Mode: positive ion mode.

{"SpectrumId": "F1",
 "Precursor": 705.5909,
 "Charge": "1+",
 "peaks": {"184.073": [100.0, "C5H15NO4P+"]}}
Assignment: Ion formula C39H82N2O6P+; adduct and structure open. Estimated probability 1.00.

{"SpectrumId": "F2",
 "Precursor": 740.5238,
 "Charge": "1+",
 "peaks": {"599.504": [100.0, "C39H67O4+ (C2H8NO4P lost)"], "313.274": [51.1, "C19H37O3+"], "203.180": [9.1, "C15H23+"], "184.074": [12.2, "C5H15NO4P+"], "133.101": [4.1, "C10H13+"], "95.086": [7.2, "C7H11+"], "57.070": [4.8, "C4H9+"]}}
Assignment: Ion formula C41H75NO8P+; adduct and structure open. Estimated probability 1.00.

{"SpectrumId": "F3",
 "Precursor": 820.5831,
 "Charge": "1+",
 "peaks": {"540.872": 4.1, "184.073": [100.0, "C5H15NO4P+"]}}
Assignment: The ion is best explained as C47H83NO8P+.

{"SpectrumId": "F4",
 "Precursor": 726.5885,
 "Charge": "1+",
 "peaks": {"694.917": 8.3, "546.525": [12.3, "C36H68NO2+ (C6H12O6 lost)"], "545.517": 7.3, "439.531": 7.3, "338.064": 7.1, "268.086": 7.1, "262.253": [100.0, "C18H32N+"]}}
Assignment: C42H80NO8+; most likely C42H79NO8 as [M+H]+. No structure assigned. Estimated probability 0.96.

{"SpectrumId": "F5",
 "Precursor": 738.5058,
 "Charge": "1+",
 "peaks": {"738.505": [29.6, "precursor"], "695.459": 28.5, "597.487": 62.5, "575.506": [38.4, "C37H67O4+ (C2H7NNaO4P lost)"], "482.993": 4.1, "184.074": 14.5, "164.008": [100.0, "C2H8NNaO4P+"], "120.966": 26.8}}
Assignment: Ion formula C39H74NNaO8P+; adduct and structure open. Estimated probability 0.95.

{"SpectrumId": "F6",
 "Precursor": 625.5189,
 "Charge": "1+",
 "peaks": {"625.520": [56.4, "precursor"], "445.239": 15.6, "339.290": [100.0, "C21H39O3+"], "259.871": 13.4, "109.101": [14.3, "C8H13+"], "50.944": 11.6}}
Assignment: Ion formula C39H70NaO4+; adduct and structure open. Another ion of the same compound would help confirm this. Estimated probability 0.92.

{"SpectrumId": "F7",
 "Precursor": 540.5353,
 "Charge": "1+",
 "peaks": {"540.536": [100.0, "precursor"], "521.936": 1.6, "399.881": 1.8, "395.327": 1.4, "341.750": 1.6, "311.294": [13.3, "C20H39O2+"], "284.296": [6.5, "C18H38NO+"], "283.264": [8.6, "C18H35O2+"], "256.263": [17.5, "C16H34NO+"], "200.039": 1.5}}
Assignment: Ion formula C34H70NO3+; adduct and structure open. Estimated probability 0.99.

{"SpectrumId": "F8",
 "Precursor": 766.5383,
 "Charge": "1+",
 "peaks": {"626.522": 4.9, "625.519": [88.4, "C41H69O4+ (C2H8NO4P lost)"], "339.289": [52.7, "C21H39O3+"], "265.253": [5.6, "C18H33O+"], "203.180": [6.2, "C15H23+"], "184.073": [100.0, "C5H15NO4P+"], "121.101": [5.0, "C9H13+"], "95.086": [6.7, "C7H11+"], "81.070": [4.2, "C6H9+"], "67.054": [4.2, "C5H7+"]}}
Assignment: Ion formula C43H77NO8P+; adduct and structure open. Estimated probability 1.00.

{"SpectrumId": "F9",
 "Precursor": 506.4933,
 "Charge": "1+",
 "peaks": {"268.264": [15.2, "C17H34NO+"], "264.269": [5.1, "C18H34N+"], "250.278": 4.1, "250.253": [100.0, "C17H32N+"], "238.253": [9.9, "C16H32N+"], "88.112": [5.4, "C5H14N+"]}}
Assignment: C33H64NO2+; most likely C33H65NO3 as [M+H-H2O]+. No structure assigned. Estimated probability 0.96.

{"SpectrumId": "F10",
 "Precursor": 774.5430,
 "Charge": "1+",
 "peaks": {"390.277": [18.8, "C20H41NO4P+"], "385.274": [57.6, "C25H37O3+"], "186.078": 6.6, "185.077": 20.3, "184.073": [100.0, "C5H15NO4P+"], "93.070": [5.7, "C7H9+"]}}
Assignment: Ion formula C45H77NO7P+; adduct and structure open. Estimated probability 0.99.

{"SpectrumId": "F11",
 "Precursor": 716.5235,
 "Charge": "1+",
 "peaks": {"575.504": [70.1, "C37H67O4+ (C2H8NO4P lost)"], "339.290": [8.0, "C21H39O3+"], "184.073": [100.0, "C5H15NO4P+"]}}
Assignment: Ion formula C39H75NO8P+; adduct and structure open. Estimated probability 1.00.

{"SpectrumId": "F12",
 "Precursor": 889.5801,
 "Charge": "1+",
 "peaks": {"874.687": 5.5, "862.188": 5.1, "629.550": [100.0, "C41H73O4+"], "379.209": 5.4, "341.305": [89.9, "C21H41O3+"], "143.867": 5.0, "95.086": [5.0, "C7H11+"], "93.071": [5.8, "C7H9+"], "85.101": [6.0, "C6H13+"], "81.070": [7.4, "C6H9+"]}}
Assignment: C47H86O13P+; most likely C47H85O13P as [M+H]+. No structure assigned. Class: Glycerophospholipids. Estimated probability 0.93.

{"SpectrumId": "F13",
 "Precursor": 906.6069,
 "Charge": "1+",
 "peaks": {"786.498": 11.2, "629.551": [100.0, "C41H73O4+"], "341.305": [63.4, "C21H41O3+"]}}
Assignment: Fragments are those of a phosphatidylinositol. Mass fits PI 38:3, C47H85O13P, as [M+NH4]+.

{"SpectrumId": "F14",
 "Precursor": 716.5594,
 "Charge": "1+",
 "peaks": {"575.504": [17.3, "C37H67O4+ (C3H12NO3P lost)"], "184.073": [100.0, "C5H15NO4P+"]}}
Assignment: C40H79NO7P+; most likely C40H78NO7P as [M+H]+. No structure assigned. Estimated probability 0.95.

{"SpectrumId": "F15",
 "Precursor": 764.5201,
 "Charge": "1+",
 "peaks": {"764.516": [25.2, "precursor"], "721.475": 20.8, "623.503": 85.2, "601.518": 31.6, "540.409": 5.1, "164.008": [100.0, "C2H8NNaO4P+"], "120.966": 31.7, "102.128": [5.6, "C6H16N+"]}}
Assignment: C41H76NNaO8P+; most likely C41H76NO8P as [M+Na]+. No structure assigned. Estimated probability 0.98.

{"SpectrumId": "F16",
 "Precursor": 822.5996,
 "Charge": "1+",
 "peaks": {"184.073": [100.0, "C5H15NO4P+"]}}
Assignment: Ion formula probably C47H85NO8P+.

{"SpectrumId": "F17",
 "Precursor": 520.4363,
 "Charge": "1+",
 "peaks": {"233.118": [14.2, "C14H17O3+"], "184.073": 9.8, "177.055": [100.0, "C10H9O3+"], "57.070": [4.4, "C4H9+"]}}
Assignment: C32H58NO4+; most likely C32H54O4 as [M+NH4]+. No structure assigned. Estimated probability 0.96.

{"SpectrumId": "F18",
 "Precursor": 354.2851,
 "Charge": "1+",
 "peaks": {"103.075": [100.0, "C5H11O2+"], "59.049": [9.5, "C3H7O+"]}}
Assignment: C17H40NO6+; most likely C17H36O6 as [M+NH4]+. No structure assigned. Class: Organooxygen compounds. Estimated probability 0.93.
Candidates for C17H36O6 [M+NH4]+, with the chance of each: 0.42 CCCCOCCOCCOCOCCOCCOCCCC; 0.58 none of these

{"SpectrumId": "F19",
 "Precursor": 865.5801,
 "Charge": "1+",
 "peaks": {"605.551": [100.0, "C39H73O4+"], "95.086": [4.4, "C7H11+"]}}
Assignment: Lipid PI 36:1 (C45H85O13P, [M+H]+); chains and positions are not fixed. Estimated probability 0.94.

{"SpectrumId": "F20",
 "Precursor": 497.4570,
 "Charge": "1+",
 "peaks": {"307.789": 10.3, "198.252": 9.4, "147.065": [10.5, "C6H11O4+"], "129.055": [77.5, "C6H9O3+"], "111.044": [44.6, "C6H7O2+"], "101.060": [13.1, "C5H9O2+"], "99.117": [15.3, "C7H15+"], "85.101": [70.4, "C6H13+"], "71.086": [100.0, "C5H11+"], "57.070": [94.2, "C4H9+"]}}
Assignment: Ion formula C31H61O4+; adduct and structure open. Class: Fatty Acyls. Estimated probability 0.99.

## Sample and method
Sample origin: Homo sapiens
Mass spectrometer: Thermo Q Exactive Orbitrap
Material: prostate cancer cells
Strain: 22Rv1
Extract: butanol-methanol 1:1
Genotype: THEM6 knockout 2 (CRISPR)
Sample metadata: chromatography: Reversed phase; Acquity CSH C18 (100 x 2.1mm, 1.7um); condition: 22rv1_T6_KO2
Data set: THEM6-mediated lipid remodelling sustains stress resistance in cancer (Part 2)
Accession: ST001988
